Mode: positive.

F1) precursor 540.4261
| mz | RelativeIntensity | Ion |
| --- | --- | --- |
| 340.321 | 100 | C21H42NO2+ |
| 283.263 | 53 | C18H35O2+ |
| 123.117 | 38 | C9H15+ |
| 540.427 | 32 | C31H58NO6+ (precursor) |
| 102.092 | 31 | C5H12NO+ |
| 81.071 | 15 | C6H9+ |
| 84.081 | 6 | C5H10N+ |
-> Composition C31H58NO6+; not identified further. Likely class: Fatty Acyls. Confidence 0.99. Elutes at 7.2 min.

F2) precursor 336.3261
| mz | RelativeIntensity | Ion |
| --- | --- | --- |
| 95.086 | 100 | C7H11+ |
| 319.299 | 98 |  |
| 81.071 | 85 | C6H9+ |
| 109.102 | 68 | C8H13+ |
| 336.326 | 66 | C22H42NO+ (precursor) |
| 69.071 | 62 | C5H9+ |
| 83.086 | 60 | C6H11+ |
| 301.289 | 57 |  |
| 97.102 | 50 | C7H13+ |
| 67.055 | 39 | C5H7+ |
| 123.117 | 37 | C9H15+ |
| 121.102 | 33 | C9H13+ |
| 55.055 | 31 | C4H7+ |
| 135.117 | 26 | C10H15+ |
| 93.071 | 25 | C7H9+ |
| 133.101 | 25 | C10H13+ |
| 161.133 | 23 | C12H17+ |
| 111.117 | 22 | C8H15+ |
-> C22H42NO+; most likely C22H41NO as [M+H]+. No structure assigned. Confidence 0.93. Elutes at 7.2 min.

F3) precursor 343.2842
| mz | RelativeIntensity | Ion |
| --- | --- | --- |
| 95.086 | 100 | C7H11+ |
| 81.071 | 74 | C6H9+ |
| 343.287 | 54 | C20H39O4+ (precursor) |
| 83.086 | 48 | C6H11+ |
| 135.117 | 48 | C10H15+ |
| 109.102 | 46 | C8H13+ |
| 69.071 | 43 | C5H9+ |
| 97.102 | 42 | C7H13+ |
| 57.071 | 41 | C4H9+ |
| 121.101 | 40 | C9H13+ |
| 67.055 | 40 | C5H7+ |
| 71.086 | 38 | C5H11+ |
| 149.133 | 35 | C11H17+ |
| 85.102 | 34 | C6H13+ |
| 307.263 | 24 |  |
| 279.268 | 22 |  |
| 93.070 | 21 | C7H9+ |
| 107.086 | 21 | C8H11+ |
-> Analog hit: 16-hydroxypalmitic acid | O=C(O)CCCCCCCCCCCCCCCO | [M+H]+ | delta +70.0419 | +C4H6O. (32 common, 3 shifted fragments) That gives C20H38O4 ([M+H]+). The formula is firmer than the structure. Elutes at 7.2 min.

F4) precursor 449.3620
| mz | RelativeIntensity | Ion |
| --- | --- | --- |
| 431.353 | 100 | C28H47O3+ |
| 413.342 | 96 | C28H45O2+ |
| 389.341 | 56 |  |
| 81.071 | 53 | C6H9+ |
| 403.357 | 50 |  |
| 95.086 | 37 | C7H11+ |
| 93.070 | 30 | C7H9+ |
| 119.086 | 28 | C9H11+ |
| 449.358 | 28 |  |
| 69.071 | 26 | C5H9+ |
| 67.055 | 25 | C5H7+ |
| 105.070 | 25 | C8H9+ |
| 121.101 | 23 | C9H13+ |
| 71.086 | 21 | C5H11+ |
| 83.086 | 21 | C6H11+ |
| 107.086 | 19 | C8H11+ |
| 133.101 | 19 | C10H13+ |
| 161.132 | 19 |  |
-> Composition C28H49O4+; not identified further. Confidence 1.00. Elutes at 7.3 min.
Chance of each structure for C28H48O4 [M+H]+: Typhasterol, CC(C)C(C)C(O)C(O)C(C)C1CCC2C3CC(=O)C4CC(O)CCC4(C)C3CCC12C 12%; 9-dodecanoyloxyhexadeca-7,10,13-trienoic acid, CCC=CCC=CC(C=CCCCCCC(=O)O)OC(=O)CCCCCCCCCCC 4%; not listed 84%

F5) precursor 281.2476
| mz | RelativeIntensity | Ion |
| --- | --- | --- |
| 95.086 | 100 | C7H11+ |
| 81.071 | 87 | C6H9+ |
| 109.102 | 64 | C8H13+ |
| 83.086 | 44 | C6H11+ |
| 97.102 | 38 | C7H13+ |
| 67.055 | 33 | C5H7+ |
| 57.071 | 30 | C4H9+ |
| 123.117 | 30 | C9H15+ |
| 71.086 | 30 | C5H11+ |
| 69.071 | 28 | C5H9+ |
| 245.227 | 23 | C18H29+ |
| 263.237 | 19 | C18H31O+ |
| 235.242 | 16 | C17H31+ |
| 137.132 | 14 | C10H17+ |
| 93.070 | 12 | C7H9+ |
| 111.117 | 12 | C8H15+ |
| 85.102 | 12 | C6H13+ |
| 55.055 | 11 | C4H7+ |
-> Composition C18H33O2+; not identified further. Confidence 1.00. Elutes at 7.3 min.

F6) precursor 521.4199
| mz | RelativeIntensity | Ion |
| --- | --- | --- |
| 69.071 | 100 | C5H9+ |
| 347.295 | 63 | C23H39O2+ |
| 189.164 | 47 | C14H21+ |
| 521.422 | 41 | C32H57O5+ (precursor) |
| 81.071 | 35 | C6H9+ |
| 109.102 | 33 | C8H13+ |
| 95.086 | 32 | C7H11+ |
| 207.174 | 29 | C14H23O+ |
| 67.055 | 26 | C5H7+ |
| 133.102 | 26 | C10H13+ |
| 121.102 | 22 | C9H13+ |
| 107.086 | 21 | C8H11+ |
| 123.117 | 21 | C9H15+ |
| 119.086 | 20 | C9H11+ |
| 83.086 | 20 | C6H11+ |
| 139.112 | 20 | C9H15O+ |
| 55.055 | 18 | C4H7+ |
| 147.117 | 18 | C11H15+ |
-> C32H57O5+; most likely C32H56O5 as [M+H]+. No structure assigned. Confidence 0.71. Elutes at 7.3 min.

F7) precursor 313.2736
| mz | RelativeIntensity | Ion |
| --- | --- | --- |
| 95.086 | 100 | C7H11+ |
| 81.071 | 73 | C6H9+ |
| 83.086 | 71 | C6H11+ |
| 109.102 | 65 | C8H13+ |
| 97.102 | 56 | C7H13+ |
| 69.071 | 44 | C5H9+ |
| 313.277 | 39 | C19H37O3+ (precursor) |
| 277.251 | 28 |  |
| 123.117 | 28 | C9H15+ |
| 111.117 | 26 | C8H15+ |
| 57.071 | 24 | C4H9+ |
| 67.055 | 19 | C5H7+ |
| 71.086 | 17 | C5H11+ |
| 85.102 | 15 | C6H13+ |
| 55.055 | 13 | C4H7+ |
| 121.101 | 12 | C9H13+ |
| 151.148 | 10 | C11H19+ |
| 137.134 | 10 | C10H17+ |
-> C19H37O3+; most likely C19H36O3 as [M+H]+. No structure assigned. Likely class: Fatty Acyls. Confidence 0.81. Elutes at 7.3 min.

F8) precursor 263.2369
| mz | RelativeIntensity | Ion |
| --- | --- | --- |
| 263.237 | 100 | C18H31O+ (precursor) |
| 245.227 | 48 | C18H29+ |
| 81.071 | 44 | C6H9+ |
| 95.086 | 42 | C7H11+ |
| 109.102 | 30 | C8H13+ |
| 67.055 | 23 | C5H7+ |
| 69.071 | 22 | C5H9+ |
| 121.102 | 19 | C9H13+ |
| 147.117 | 17 | C11H15+ |
| 133.102 | 16 | C10H13+ |
| 135.117 | 16 | C10H15+ |
| 83.086 | 14 | C6H11+ |
| 93.070 | 14 | C7H9+ |
| 161.133 | 14 | C12H17+ |
| 149.133 | 14 | C11H17+ |
| 123.117 | 13 | C9H15+ |
| 175.148 | 12 | C13H19+ |
| 107.086 | 12 | C8H11+ |
-> Composition C18H31O+; not identified further. Confidence 1.00. Elutes at 7.3 min.

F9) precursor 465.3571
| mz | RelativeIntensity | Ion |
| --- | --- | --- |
| 429.337 | 100 | C28H45O3+ |
| 447.347 | 77 | C28H47O4+ |
| 465.358 | 46 | C28H49O5+ (precursor) |
| 81.071 | 32 | C6H9+ |
| 95.086 | 30 | C7H11+ |
| 411.326 | 27 |  |
| 109.102 | 21 | C8H13+ |
| 71.086 | 20 | C5H11+ |
| 83.086 | 19 | C6H11+ |
| 331.264 | 16 | C22H35O2+ |
| 69.071 | 16 | C5H9+ |
| 57.071 | 16 | C4H9+ |
| 135.117 | 15 | C10H15+ |
| 133.101 | 14 | C10H13+ |
| 277.216 | 14 | C18H29O2+ |
| 67.055 | 14 | C5H7+ |
| 315.233 | 13 |  |
| 179.143 | 12 | C12H19O+ |
-> Composition C28H49O5+; not identified further. Confidence 0.92. Elutes at 7.4 min.

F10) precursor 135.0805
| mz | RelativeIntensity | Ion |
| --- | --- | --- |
| 107.050 | 100 | C7H7O+ |
| 135.081 | 61 | C9H11O+ (precursor) |
| 95.050 | 57 | C6H7O+ |
| 107.086 | 6 | C8H11+ |
| 105.045 | 4 |  |
-> Composition C9H11O+; not identified further. Likely class: Phenol ethers. Confidence 1.00. Elutes at 7.4 min.

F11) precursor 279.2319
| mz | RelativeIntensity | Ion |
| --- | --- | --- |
| 81.071 | 100 | C6H9+ |
| 95.086 | 90 | C7H11+ |
| 67.055 | 75 | C5H7+ |
| 109.102 | 61 | C8H13+ |
| 279.232 | 43 | C18H31O2+ (precursor) |
| 123.117 | 34 | C9H15+ |
| 149.023 | 33 |  |
| 137.133 | 14 | C10H17+ |
| 69.071 | 8 | C5H9+ |
| 135.117 | 8 | C10H15+ |
| 107.086 | 7 | C8H11+ |
| 173.133 | 7 |  |
| 55.055 | 7 | C4H7+ |
| 93.070 | 6 | C7H9+ |
| 83.086 | 6 | C6H11+ |
| 121.102 | 6 | C9H13+ |
| 79.055 | 6 | C6H7+ |
| 147.117 | 6 | C11H15+ |
-> Composition C18H31O2+; not identified further. Likely class: Fatty Acyls. Confidence 1.00. Elutes at 7.5 min.

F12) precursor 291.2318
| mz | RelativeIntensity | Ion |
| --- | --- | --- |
| 179.107 | 100 | C11H15O2+ |
| 291.232 | 41 | C19H31O2+ (precursor) |
| 57.071 | 32 | C4H9+ |
| 85.065 | 14 | C5H9O+ |
| 235.170 | 12 | C15H23O2+ |
-> Composition C19H31O2+; not identified further. Confidence 1.00. Elutes at 7.5 min.

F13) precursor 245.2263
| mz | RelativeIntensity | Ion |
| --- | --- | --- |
| 245.227 | 100 | C18H29+ (precursor) |
| 161.133 | 27 | C12H17+ |
| 133.101 | 25 | C10H13+ |
| 147.117 | 24 | C11H15+ |
| 175.149 | 19 | C13H19+ |
| 95.086 | 19 | C7H11+ |
| 81.071 | 18 | C6H9+ |
| 119.086 | 17 | C9H11+ |
| 163.148 | 14 | C12H19+ |
| 107.086 | 14 | C8H11+ |
| 121.101 | 13 | C9H13+ |
| 105.070 | 12 | C8H9+ |
| 189.164 | 11 | C14H21+ |
| 93.070 | 11 | C7H9+ |
| 67.055 | 10 | C5H7+ |
| 91.055 | 10 | C7H7+ |
| 109.101 | 9 | C8H13+ |
| 149.133 | 8 | C11H17+ |
-> Composition C18H29+; not identified further. Confidence 1.00. Elutes at 7.5 min.

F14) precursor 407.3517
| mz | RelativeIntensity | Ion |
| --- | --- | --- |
| 389.342 | 100 | C26H45O2+ |
| 95.086 | 12 | C7H11+ |
| 81.071 | 11 | C6H9+ |
| 109.102 | 9 | C8H13+ |
| 371.332 | 8 | C26H43O+ |
| 361.347 | 7 | C25H45O+ |
| 407.357 | 7 | C26H47O3+ (precursor) |
| 125.097 | 7 | C8H13O+ |
| 67.055 | 7 | C5H7+ |
| 121.101 | 6 | C9H13+ |
| 93.070 | 6 | C7H9+ |
| 57.071 | 6 | C4H9+ |
| 69.071 | 5 | C5H9+ |
| 119.086 | 5 | C9H11+ |
| 263.237 | 5 |  |
| 147.117 | 5 | C11H15+ |
| 161.132 | 5 | C12H17+ |
| 107.086 | 5 | C8H11+ |
-> Composition C26H47O3+; not identified further. Confidence 0.99. Elutes at 7.5 min.

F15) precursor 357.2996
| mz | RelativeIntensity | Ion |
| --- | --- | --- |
| 95.086 | 100 | C7H11+ |
| 81.071 | 91 | C6H9+ |
| 109.102 | 68 | C8H13+ |
| 121.102 | 60 | C9H13+ |
| 57.071 | 57 | C4H9+ |
| 71.086 | 53 | C5H11+ |
| 83.086 | 51 | C6H11+ |
| 135.117 | 50 | C10H15+ |
| 97.102 | 49 | C7H13+ |
| 69.071 | 47 | C5H9+ |
| 321.280 | 46 | C21H37O2+ |
| 67.055 | 42 | C5H7+ |
| 297.258 | 41 |  |
| 149.133 | 32 | C11H17+ |
| 85.102 | 30 | C6H13+ |
| 123.117 | 29 | C9H15+ |
| 93.071 | 28 | C7H9+ |
| 107.086 | 28 | C8H11+ |
-> Lipid MG 18:1 (C21H40O4, [M+H]+); chains and positions are not fixed. Confidence 0.94. Elutes at 7.6 min.

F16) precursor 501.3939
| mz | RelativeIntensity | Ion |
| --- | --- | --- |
| 95.086 | 100 | C7H11+ |
| 501.396 | 81 | C32H53O4+ (precursor) |
| 109.102 | 37 | C8H13+ |
| 81.071 | 35 | C6H9+ |
| 67.055 | 24 | C5H7+ |
| 465.373 | 20 |  |
| 121.101 | 19 | C9H13+ |
| 107.086 | 19 | C8H11+ |
| 483.382 | 18 |  |
| 133.101 | 17 | C10H13+ |
| 93.070 | 17 | C7H9+ |
| 119.086 | 16 | C9H11+ |
| 123.117 | 15 | C9H15+ |
| 69.071 | 15 | C5H9+ |
| 405.300 | 13 |  |
| 135.117 | 12 | C10H15+ |
| 161.132 | 12 | C12H17+ |
| 371.293 | 12 |  |
-> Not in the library, but it fragments like Dipterocarpol (CC(C)=CCCC(C)(O)C1CCC2(C)C1CCC1C3(C)CCC(=O)C(C)(C)C3CCC12C) offset by +58.0055 = +C2H2O2. (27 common, 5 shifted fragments) Formula C32H52O4, [M+H]+. Treat the relationship as a lead only. Elutes at 7.6 min.

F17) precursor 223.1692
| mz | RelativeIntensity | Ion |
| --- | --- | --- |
| 163.148 | 100 | C12H19+ |
| 93.070 | 78 | C7H9+ |
| 107.086 | 54 | C8H11+ |
| 121.101 | 45 | C9H13+ |
| 223.169 | 42 | C14H23O2+ (precursor) |
| 95.086 | 41 | C7H11+ |
| 81.071 | 38 | C6H9+ |
| 205.159 | 33 | C14H21O+ |
| 149.096 | 27 | C10H13O+ |
| 109.102 | 27 | C8H13+ |
| 135.081 | 25 | C9H11O+ |
| 79.055 | 21 | C6H7+ |
| 67.055 | 21 | C5H7+ |
| 187.148 | 19 | C14H19+ |
| 131.086 | 18 |  |
| 153.091 | 14 | C9H13O2+ |
| 145.101 | 12 | C11H13+ |
| 123.117 | 12 | C9H15+ |
-> Composition C14H23O2+; not identified further. Confidence 1.00. Elutes at 7.6 min.

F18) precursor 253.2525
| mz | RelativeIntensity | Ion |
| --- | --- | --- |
| 253.253 | 100 | C17H33O+ (precursor) |
| 71.050 | 33 | C4H7O+ |
| 95.086 | 26 | C7H11+ |
| 81.071 | 21 | C6H9+ |
| 57.071 | 19 | C4H9+ |
| 71.086 | 15 | C5H11+ |
| 109.102 | 15 | C8H13+ |
| 67.055 | 12 | C5H7+ |
| 83.086 | 12 | C6H11+ |
| 69.071 | 11 | C5H9+ |
| 97.102 | 8 | C7H13+ |
| 85.102 | 8 | C6H13+ |
| 55.055 | 6 | C4H7+ |
| 123.117 | 5 | C9H15+ |
| 111.117 | 3 | C8H15+ |
| 85.065 | 2 | C5H9O+ |
| 137.133 | 2 | C10H17+ |
-> Level 3: related to the [M+H-H2O]+ ion of stearic acid, CCCCCCCCCCCCCCCCCC(=O)O, with -CH2 (-14.0157 Da). 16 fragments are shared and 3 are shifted. That gives C17H33O+. Elutes at 7.6 min.

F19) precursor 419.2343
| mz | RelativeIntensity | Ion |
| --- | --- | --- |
| 251.047 | 100 | C12H12O4P+ |
| 307.109 | 62 | C16H20O4P+ |
| 363.172 | 56 | C20H28O4P+ |
| 57.071 | 19 | C4H9+ |
| 337.205 | 5 |  |
-> Composition C24H36O4P+; not identified further. Likely class: Organic phosphoric acids and derivatives. Possibly formed in the source. Confidence 0.99. Elutes at 7.7 min.

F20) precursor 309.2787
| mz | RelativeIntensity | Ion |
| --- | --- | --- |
| 95.086 | 100 | C7H11+ |
| 81.071 | 73 | C6H9+ |
| 109.102 | 62 | C8H13+ |
| 83.086 | 61 | C6H11+ |
| 97.102 | 55 | C7H13+ |
| 69.071 | 51 | C5H9+ |
| 67.055 | 32 | C5H7+ |
| 123.117 | 26 | C9H15+ |
| 291.268 | 22 |  |
| 111.117 | 21 | C8H15+ |
| 55.055 | 21 | C4H7+ |
| 309.278 | 18 | C20H37O2+ (precursor) |
| 57.071 | 14 | C4H9+ |
| 121.101 | 13 | C9H13+ |
| 71.086 | 11 | C5H11+ |
| 273.259 | 11 | C20H33+ |
| 135.117 | 11 | C10H15+ |
| 149.133 | 10 | C11H17+ |
-> Composition C20H37O2+; not identified further. Likely class: Fatty Acyls. Confidence 1.00. Elutes at 7.7 min.

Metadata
Species: Homo sapiens
Mass spectrometer: Q Exactive
Study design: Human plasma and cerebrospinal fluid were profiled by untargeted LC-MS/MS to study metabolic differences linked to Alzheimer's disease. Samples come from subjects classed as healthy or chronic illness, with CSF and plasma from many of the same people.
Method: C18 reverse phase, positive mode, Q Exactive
Clinical group: Alzheimer's disease or chronic illness
Extract: methanol-water (4:1)
Material: blood plasma
Project: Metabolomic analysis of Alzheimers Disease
